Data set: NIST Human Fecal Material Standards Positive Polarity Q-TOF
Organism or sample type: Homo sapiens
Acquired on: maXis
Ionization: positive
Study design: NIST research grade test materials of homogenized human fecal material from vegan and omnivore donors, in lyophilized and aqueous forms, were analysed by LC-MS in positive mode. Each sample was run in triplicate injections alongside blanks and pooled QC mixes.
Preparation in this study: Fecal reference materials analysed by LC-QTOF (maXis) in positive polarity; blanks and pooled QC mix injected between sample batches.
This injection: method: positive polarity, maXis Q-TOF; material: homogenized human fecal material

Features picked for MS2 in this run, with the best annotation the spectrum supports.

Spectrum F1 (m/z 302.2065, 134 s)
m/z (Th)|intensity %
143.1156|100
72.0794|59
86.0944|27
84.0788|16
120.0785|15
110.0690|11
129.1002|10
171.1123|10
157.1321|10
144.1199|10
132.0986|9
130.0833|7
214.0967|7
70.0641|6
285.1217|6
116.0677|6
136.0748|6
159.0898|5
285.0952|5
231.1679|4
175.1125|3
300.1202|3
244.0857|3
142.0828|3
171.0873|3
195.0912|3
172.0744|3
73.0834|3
Ion C14H28N3O4+, likely [M+H]+ of C14H27N3O4; structure open. (p = 0.95).
Assigned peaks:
  231.1679: C11H23N2O3+ loss of C3H5NO
  171.1123: C8H15N2O2+
  159.0898: C10H11N2+
  157.1321: C8H17N2O+
  143.1156: C7H15N2O+
  136.0748: C8H10NO+
  132.0986: C6H14NO2+
  130.0833: C6H12NO2+
  129.1002: C6H13N2O+
  116.0677: C5H10NO2+
  110.0690: C5H8N3+
  86.0944: C5H12N+
  84.0788: C5H10N+
  72.0794: C4H10N+
  70.0641: C4H8N+
Chance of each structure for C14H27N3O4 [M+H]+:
  Ala-Val-Ile, CCC(C)C(NC(=O)C(NC(=O)C(C)N)C(C)C)C(=O)O: 17%
  Ala-Val-Leu, CC(C)CC(NC(=O)C(NC(=O)C(C)N)C(C)C)C(=O)O: 12%
  something else: 71%

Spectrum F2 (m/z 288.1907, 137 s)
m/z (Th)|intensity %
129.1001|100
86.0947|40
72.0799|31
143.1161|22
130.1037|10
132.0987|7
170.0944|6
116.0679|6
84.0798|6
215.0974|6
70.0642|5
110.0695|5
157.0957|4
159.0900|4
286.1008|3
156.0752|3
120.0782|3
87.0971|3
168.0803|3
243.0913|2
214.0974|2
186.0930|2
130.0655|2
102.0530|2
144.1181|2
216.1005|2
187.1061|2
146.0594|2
Ion C13H26N3O4+, likely [M+H]+ of C13H25N3O4; structure open. (p = 0.96).
Assigned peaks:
  170.0944: C12H12N+
  157.0957: C7H13N2O2+
  143.1161: C7H15N2O+
  132.0987: C6H14NO2+
  129.1001: C6H13N2O+
  116.0679: C5H10NO2+
  110.0695: C5H8N3+
  86.0947: C5H12N+
  84.0798: C5H10N+
  72.0799: C4H10N+
  70.0642: C4H8N+
Chance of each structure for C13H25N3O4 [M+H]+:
  Gly-Ile-Val, CCC(C)C(NC(=O)CN)C(=O)NC(C(=O)O)C(C)C: 7%
  Gly-Val-Ile, CCC(C)C(NC(=O)C(NC(=O)CN)C(C)C)C(=O)O: 6%
  something else: 87%

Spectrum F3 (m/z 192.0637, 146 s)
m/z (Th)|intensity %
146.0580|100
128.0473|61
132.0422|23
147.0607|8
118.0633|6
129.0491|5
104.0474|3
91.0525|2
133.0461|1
Putatively (2-oxo-2,3-dihydro-1H-indol-3-yl)acetic acid (C10H9NO3, [M+H]+): O=C(O)CC1C(O)=Nc2ccccc21 The spectrum does not separate it from 2-oxo-1,2,3,4-tetrahydroquinoline-4-carboxylic acid (O=C1CC(C(=O)O)c2ccccc2N1). Class: Indoles and derivatives.
Assigned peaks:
  146.0580: C9H8NO+ loss of CH2O2
  132.0422: C8H6NO+ loss of C2H4O2
  128.0473: C9H6N+ loss of CH2O2 + H2O
  118.0633: C8H8N+ loss of C2H2O3
  104.0474: C7H6N+ loss of C3H4O3
  91.0525: C7H7+

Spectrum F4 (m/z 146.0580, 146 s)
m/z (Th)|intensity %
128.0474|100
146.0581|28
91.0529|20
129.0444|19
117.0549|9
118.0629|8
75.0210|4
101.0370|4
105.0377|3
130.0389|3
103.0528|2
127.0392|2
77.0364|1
Composition C9H8NO+; not identified further. Likely class: Isoquinolines and derivatives. May be an in-source fragment. (p = 1.00).
Assigned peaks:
  146.0581: C9H8NO+ precursor
  128.0474: C9H6N+ loss of H2O
  118.0629: C8H8N+ loss of CO
  91.0529: C7H7+ loss of C2HNO

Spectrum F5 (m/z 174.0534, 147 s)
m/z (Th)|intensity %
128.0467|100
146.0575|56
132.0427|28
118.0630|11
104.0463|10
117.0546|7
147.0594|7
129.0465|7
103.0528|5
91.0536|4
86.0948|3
Composition C10H8NO2+; not identified further. Likely class: Indoles and derivatives. (p = 1.00).
Assigned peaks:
  146.0575: C9H8NO+ loss of CO
  132.0427: C8H6NO+ loss of C2H2O
  128.0467: C9H6N+ loss of CH2O2
  118.0630: C8H8N+ loss of C2O2
  103.0528: C8H7+ loss of C2HNO2
Chance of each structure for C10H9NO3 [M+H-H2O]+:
  (2-oxo-2,3-dihydro-1H-indol-3-yl)acetic acid, O=C(O)CC1C(O)=Nc2ccccc21: 30%
  something else: 70%

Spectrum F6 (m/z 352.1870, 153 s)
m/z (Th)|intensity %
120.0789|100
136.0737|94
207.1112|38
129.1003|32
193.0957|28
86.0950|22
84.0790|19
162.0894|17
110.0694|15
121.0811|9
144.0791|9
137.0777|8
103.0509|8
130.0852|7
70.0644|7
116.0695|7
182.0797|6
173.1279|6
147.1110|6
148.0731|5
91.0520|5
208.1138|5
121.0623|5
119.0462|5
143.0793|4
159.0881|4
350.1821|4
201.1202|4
Ion C17H26N3O5+, likely [M+H]+ of C17H25N3O5; structure open. (p = 0.97).
Assigned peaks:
  207.1112: C11H15N2O2+
  193.0957: C10H13N2O2+
  182.0797: C9H12NO3+
  173.1279: C8H17N2O2+
  162.0894: C10H12NO+
  159.0881: C10H11N2+
  148.0731: C9H10NO+
  147.1110: C6H15N2O2+
  144.0791: C10H10N+
  143.0793: C6H11N2O2+
  136.0737: C8H10NO+
  130.0852: C6H12NO2+
  129.1003: C6H13N2O+
  121.0623: C8H9O+
  116.0695: C5H10NO2+
  110.0694: C5H8N3+
  103.0509: C3H7N2O2+
  91.0520: C7H7+
  86.0950: C5H12N+
  84.0790: C5H10N+
  70.0644: C4H8N+

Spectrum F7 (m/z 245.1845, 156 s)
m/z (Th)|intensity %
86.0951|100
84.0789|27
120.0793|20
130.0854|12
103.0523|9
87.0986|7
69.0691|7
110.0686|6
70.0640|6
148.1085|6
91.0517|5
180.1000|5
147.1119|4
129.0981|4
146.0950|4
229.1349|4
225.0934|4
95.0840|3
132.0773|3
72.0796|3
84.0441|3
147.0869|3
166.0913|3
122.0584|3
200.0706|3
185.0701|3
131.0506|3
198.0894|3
Ion C12H25N2O3+, likely [M+H]+ of C12H24N2O3; structure open. Likely class: Carboxylic acids and derivatives. (p = 0.92).
Assigned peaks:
  147.1119: C6H15N2O2+ loss of C6H10O
  146.0950: C10H12N+ loss of C2H13NO3
  130.0854: C6H12NO2+
  103.0523: C8H7+
  91.0517: C7H7+
  86.0951: C5H12N+
  84.0789: C5H10N+
  70.0640: C4H8N+
  69.0691: C5H9+
Chance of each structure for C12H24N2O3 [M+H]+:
  H-Leu-Ile-OH, CCC(C)C(NC(=O)C(N)CC(C)C)C(=O)O: 7%
  Isoleucylisoleucine, CCC(C)C(N)C(=O)NC(C(=O)O)C(C)CC: 5%
  Leucylleucine, CC(C)CC(N)C(=O)NC(CC(C)C)C(=O)O: 3%
  something else: 85%

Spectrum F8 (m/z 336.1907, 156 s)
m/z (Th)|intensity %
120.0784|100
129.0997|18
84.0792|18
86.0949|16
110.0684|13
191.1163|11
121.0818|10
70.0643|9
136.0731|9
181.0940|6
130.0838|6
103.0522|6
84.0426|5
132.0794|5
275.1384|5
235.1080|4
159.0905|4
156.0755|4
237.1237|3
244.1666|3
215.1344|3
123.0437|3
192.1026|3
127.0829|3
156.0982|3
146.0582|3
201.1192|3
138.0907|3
Ion C17H26N3O4+, likely [M+H]+ of C17H25N3O4; structure open. (p = 0.98).
Assigned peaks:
  275.1384: C15H19N2O3+ loss of C2H7NO
  191.1163: C11H15N2O+
  181.0940: C9H13N2O2+
  136.0731: C8H10NO+
  132.0794: C9H10N+
  130.0838: C6H12NO2+
  129.0997: C6H13N2O+
  110.0684: C5H8N3+
  103.0522: C8H7+
  86.0949: C5H12N+
  84.0792: C5H10N+
  84.0426: C4H6NO+
  70.0643: C4H8N+

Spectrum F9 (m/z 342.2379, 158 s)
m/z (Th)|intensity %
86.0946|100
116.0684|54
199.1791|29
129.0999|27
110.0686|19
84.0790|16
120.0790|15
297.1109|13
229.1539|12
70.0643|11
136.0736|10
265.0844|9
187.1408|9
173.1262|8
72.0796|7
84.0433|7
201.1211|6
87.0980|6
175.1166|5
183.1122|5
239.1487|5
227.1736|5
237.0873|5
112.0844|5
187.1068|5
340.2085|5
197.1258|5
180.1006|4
Ion C17H32N3O4+, likely [M+H]+ of C17H31N3O4; structure open. (p = 0.99).
Assigned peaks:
  227.1736: C12H23N2O2+
  201.1211: C9H17N2O3+
  199.1791: C11H23N2O+
  197.1258: C10H17N2O2+
  187.1408: C9H19N2O2+
  187.1068: C8H15N2O3+
  183.1122: C9H15N2O2+
  180.1006: C10H14NO2+
  173.1262: C8H17N2O2+
  136.0736: C8H10NO+
  129.0999: C6H13N2O+
  116.0684: C5H10NO2+
  112.0844: C5H10N3+
  110.0686: C5H8N3+
  86.0946: C5H12N+
  84.0790: C5H10N+
  84.0433: C4H6NO+
  72.0796: C4H10N+
  70.0643: C4H8N+

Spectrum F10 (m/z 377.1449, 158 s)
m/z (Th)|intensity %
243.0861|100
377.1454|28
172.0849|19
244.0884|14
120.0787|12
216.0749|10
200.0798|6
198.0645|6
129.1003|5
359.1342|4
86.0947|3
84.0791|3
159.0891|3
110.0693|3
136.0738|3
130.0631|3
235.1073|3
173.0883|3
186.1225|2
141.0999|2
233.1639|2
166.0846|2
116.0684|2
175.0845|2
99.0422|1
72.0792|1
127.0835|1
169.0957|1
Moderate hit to Riboflavin, Cc1cc2nc3c(O)nc(=O)nc-3n(CC(O)C(O)C(O)CO)c2cc1C; C17H20N4O6 as [M+H]+. The formula is firmer than the structure.
Assigned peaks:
  377.1454: C17H21N4O6+ precursor
  359.1342: C17H19N4O5+ loss of H2O
  200.0798: C11H10N3O+
  198.0645: C11H8N3O+
  172.0849: C10H10N3+
  99.0422: C5H7O2+

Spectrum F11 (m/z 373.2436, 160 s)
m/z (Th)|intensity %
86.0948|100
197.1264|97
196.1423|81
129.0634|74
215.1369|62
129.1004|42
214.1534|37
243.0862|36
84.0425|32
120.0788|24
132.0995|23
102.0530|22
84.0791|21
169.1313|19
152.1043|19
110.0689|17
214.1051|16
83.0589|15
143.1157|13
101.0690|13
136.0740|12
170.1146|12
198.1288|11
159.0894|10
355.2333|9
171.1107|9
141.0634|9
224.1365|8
Ion C17H33N4O5+, likely [M+H]+ of C17H32N4O5; structure open. (p = 0.99).
Assigned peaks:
  355.2333: C17H31N4O4+ loss of H2O
  224.1365: C11H18N3O2+
  215.1369: C10H19N2O3+
  214.1534: C10H20N3O2+
  214.1051: C10H16NO4+
  197.1264: C10H17N2O2+
  196.1423: C10H18N3O+
  171.1107: C8H15N2O2+
  170.1146: C9H16NO2+
  169.1313: C9H17N2O+
  159.0894: C10H11N2+
  152.1043: C9H14NO+
  143.1157: C7H15N2O+
  141.0634: C6H9N2O2+
  136.0740: C8H10NO+
  132.0995: C6H14NO2+
  129.1004: C6H13N2O+
  129.0634: C5H9N2O2+
  110.0689: C5H8N3+
  102.0530: C4H8NO2+
  101.0690: C4H9N2O+
  86.0948: C5H12N+
  84.0791: C5H10N+
  84.0425: C4H6NO+
  83.0589: C4H7N2+

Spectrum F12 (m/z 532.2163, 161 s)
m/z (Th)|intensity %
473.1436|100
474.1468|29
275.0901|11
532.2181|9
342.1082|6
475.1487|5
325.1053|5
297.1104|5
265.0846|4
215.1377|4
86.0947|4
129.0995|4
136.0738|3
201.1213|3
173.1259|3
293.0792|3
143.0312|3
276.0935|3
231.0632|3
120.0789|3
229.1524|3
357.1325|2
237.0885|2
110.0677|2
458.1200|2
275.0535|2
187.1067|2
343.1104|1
Unknown.

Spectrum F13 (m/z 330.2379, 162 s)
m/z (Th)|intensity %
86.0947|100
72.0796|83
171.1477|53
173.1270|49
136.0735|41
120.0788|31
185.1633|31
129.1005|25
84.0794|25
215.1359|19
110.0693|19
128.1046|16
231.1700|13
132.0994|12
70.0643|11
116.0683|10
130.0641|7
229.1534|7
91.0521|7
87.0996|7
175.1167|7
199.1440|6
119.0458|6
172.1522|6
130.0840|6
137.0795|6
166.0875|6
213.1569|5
Ion C16H32N3O4+, likely [M+H]+ of C16H31N3O4; structure open. (p = 0.96).
Assigned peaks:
  229.1534: C11H21N2O3+
  215.1359: C10H19N2O3+
  213.1569: C11H21N2O2+
  185.1633: C10H21N2O+
  173.1270: C8H17N2O2+
  171.1477: C9H19N2O+
  136.0735: C8H10NO+
  132.0994: C6H14NO2+
  130.0840: C6H12NO2+
  130.0641: C9H8N+
  129.1005: C6H13N2O+
  128.1046: C7H14NO+
  116.0683: C5H10NO2+
  110.0693: C5H8N3+
  91.0521: C7H7+
  86.0947: C5H12N+
  84.0794: C5H10N+
  72.0796: C4H10N+
  70.0643: C4H8N+
Chance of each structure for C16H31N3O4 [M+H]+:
  Val-Val-Ile, CCC(C)C(NC(=O)C(NC(=O)C(N)C(C)C)C(C)C)C(=O)O: 30%
  Val-Val-Leu, CC(C)CC(NC(=O)C(NC(=O)C(N)C(C)C)C(C)C)C(=O)O: 9%
  something else: 61%

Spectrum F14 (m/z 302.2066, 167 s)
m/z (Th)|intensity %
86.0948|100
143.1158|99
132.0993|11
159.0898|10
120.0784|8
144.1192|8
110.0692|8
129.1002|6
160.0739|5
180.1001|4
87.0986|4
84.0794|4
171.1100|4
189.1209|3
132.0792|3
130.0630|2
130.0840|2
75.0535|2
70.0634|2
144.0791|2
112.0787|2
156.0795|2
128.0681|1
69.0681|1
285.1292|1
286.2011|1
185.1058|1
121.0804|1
Ion C14H28N3O4+, likely [M+H]+ of C14H27N3O4; structure open. (p = 0.96).
Assigned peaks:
  160.0739: C10H10NO+
  159.0898: C10H11N2+
  143.1158: C7H15N2O+
  132.0993: C6H14NO2+
  129.1002: C6H13N2O+
  110.0692: C5H8N3+
  86.0948: C5H12N+
Chance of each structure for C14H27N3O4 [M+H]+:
  Gly-Ile-Ile, CCC(C)C(NC(=O)C(NC(=O)CN)C(C)CC)C(=O)O: 17%
  Gly-Leu-Ile, CCC(C)C(NC(=O)C(CC(C)C)NC(=O)CN)C(=O)O: 5%
  Gly-Ile-Leu, CCC(C)C(NC(=O)CN)C(=O)NC(CC(C)C)C(=O)O: 4%
  something else: 74%

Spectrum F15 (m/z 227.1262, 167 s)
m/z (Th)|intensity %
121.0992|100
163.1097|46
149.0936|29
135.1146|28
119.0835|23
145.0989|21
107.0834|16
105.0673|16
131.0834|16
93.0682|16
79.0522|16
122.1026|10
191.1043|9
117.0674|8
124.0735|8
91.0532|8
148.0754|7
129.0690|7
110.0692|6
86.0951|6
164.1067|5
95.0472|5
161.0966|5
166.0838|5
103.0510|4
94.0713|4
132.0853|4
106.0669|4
Ion C12H19O4+, likely [M+H]+ of C12H18O4; structure open. (p = 0.92).
Assigned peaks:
  191.1043: C12H15O2+ loss of 2 H2O
  163.1097: C11H15O+ loss of CH2O2 + H2O
  149.0936: C10H13O+ loss of C2H6O3
  145.0989: C11H13+ loss of CH6O4
  135.1146: C10H15+ loss of C2H4O4
  131.0834: C10H11+ loss of C2H8O4
  129.0690: C10H9+ loss of C2H10O4
  121.0992: C9H13+
  119.0835: C9H11+
  117.0674: C9H9+
  107.0834: C8H11+
  105.0673: C8H9+
  95.0472: C6H7O+
  93.0682: C7H9+
  91.0532: C7H7+
  79.0522: C6H7+
Chance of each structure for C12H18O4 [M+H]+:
  12-hydroxyjasmonic acid, O=C(O)CC1CCC(=O)C1CC=CCCO: 16%
  5-[4-(5-oxooxolan-2-yl)butyl]oxolan-2-one, O=C1CCC(CCCCC2CCC(=O)O2)O1: 10%
  3-(2-oxo-1-oxaspiro[4.5]decan-4-yl)propanoic acid, O=C(O)CCC1CC(=O)OC12CCCCC2: 3%
  something else: 71%

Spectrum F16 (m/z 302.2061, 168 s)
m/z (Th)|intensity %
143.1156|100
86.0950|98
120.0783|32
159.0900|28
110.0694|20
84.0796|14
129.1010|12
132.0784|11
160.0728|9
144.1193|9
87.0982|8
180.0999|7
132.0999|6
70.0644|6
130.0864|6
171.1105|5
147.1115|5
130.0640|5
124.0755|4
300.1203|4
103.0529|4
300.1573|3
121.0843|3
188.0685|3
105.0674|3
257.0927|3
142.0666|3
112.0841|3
Ion C14H28N3O4+, likely [M+H]+ of C14H27N3O4; structure open. (p = 0.96).
Assigned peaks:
  171.1105: C8H15N2O2+
  160.0728: C10H10NO+
  159.0900: C10H11N2+
  147.1115: C6H15N2O2+
  143.1156: C7H15N2O+
  132.0999: C6H14NO2+
  132.0784: C9H10N+
  130.0864: C6H12NO2+
  130.0640: C9H8N+
  129.1010: C6H13N2O+
  124.0755: C7H10NO+
  110.0694: C5H8N3+
  103.0529: C8H7+
  86.0950: C5H12N+
  84.0796: C5H10N+
  70.0644: C4H8N+

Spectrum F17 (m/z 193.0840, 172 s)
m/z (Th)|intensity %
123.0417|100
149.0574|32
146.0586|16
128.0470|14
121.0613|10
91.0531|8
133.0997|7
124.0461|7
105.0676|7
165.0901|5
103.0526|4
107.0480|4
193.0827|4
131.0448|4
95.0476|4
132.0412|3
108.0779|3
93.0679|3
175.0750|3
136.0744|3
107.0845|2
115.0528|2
Composition C11H13O3+; not identified further. (p = 1.00).
Assigned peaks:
  193.0827: C11H13O3+ precursor
  165.0901: C10H13O2+ loss of CO
  149.0574: C9H9O2+ loss of C2H4O
  123.0417: C7H7O2+ loss of C4H6O
  105.0676: C8H9+ loss of C3H4O3
  103.0526: C8H7+ loss of C3H6O3
  91.0531: C7H7+

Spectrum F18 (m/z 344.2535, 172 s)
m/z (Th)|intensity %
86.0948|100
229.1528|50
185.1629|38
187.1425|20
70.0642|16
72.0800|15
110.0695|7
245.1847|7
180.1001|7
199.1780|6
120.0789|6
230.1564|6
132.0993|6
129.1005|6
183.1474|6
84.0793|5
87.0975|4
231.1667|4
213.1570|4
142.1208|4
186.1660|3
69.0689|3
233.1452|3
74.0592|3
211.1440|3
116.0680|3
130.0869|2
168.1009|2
Ion C17H34N3O4+, likely [M+H]+ of C17H33N3O4; structure open. Likely class: Polypeptides. (p = 0.97).
Assigned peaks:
  245.1847: C12H25N2O3+ loss of C5H9NO
  231.1667: C11H23N2O3+
  229.1528: C11H21N2O3+
  213.1570: C11H21N2O2+
  199.1780: C11H23N2O+
  187.1425: C9H19N2O2+
  185.1629: C10H21N2O+
  183.1474: C10H19N2O+
  180.1001: C10H14NO2+
  132.0993: C6H14NO2+
  129.1005: C6H13N2O+
  110.0695: C5H8N3+
  86.0948: C5H12N+
  84.0793: C5H10N+
  72.0800: C4H10N+
  70.0642: C4H8N+

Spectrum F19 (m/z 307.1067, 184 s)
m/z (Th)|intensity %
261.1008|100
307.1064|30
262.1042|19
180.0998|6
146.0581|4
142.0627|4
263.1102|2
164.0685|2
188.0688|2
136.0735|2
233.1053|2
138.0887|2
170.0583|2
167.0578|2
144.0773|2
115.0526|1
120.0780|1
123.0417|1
Ion C18H15N2O3+, likely [M+H]+ of C18H14N2O3; structure open. (p = 0.92).
Assigned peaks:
  307.1064: C18H15N2O3+ precursor
  261.1008: C17H13N2O+ loss of CH2O2

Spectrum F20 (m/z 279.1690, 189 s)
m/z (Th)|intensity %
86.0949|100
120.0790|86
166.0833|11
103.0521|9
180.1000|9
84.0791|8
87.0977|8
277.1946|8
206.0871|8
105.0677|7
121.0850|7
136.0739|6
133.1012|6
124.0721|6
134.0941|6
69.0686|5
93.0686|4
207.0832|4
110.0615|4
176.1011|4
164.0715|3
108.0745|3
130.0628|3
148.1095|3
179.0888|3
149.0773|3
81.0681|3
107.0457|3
Composition C15H23N2O3+; not identified further. Likely class: Carboxylic acids and derivatives. May be an in-source fragment. (p = 1.00).
Assigned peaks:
  180.1000: C10H14NO2+ loss of C5H9NO
  166.0833: C9H12NO2+
  136.0739: C8H10NO+
  134.0941: C9H12N+
  133.1012: C10H13+
  105.0677: C8H9+
  103.0521: C8H7+
  93.0686: C7H9+
  86.0949: C5H12N+
  84.0791: C5H10N+
  69.0686: C5H9+
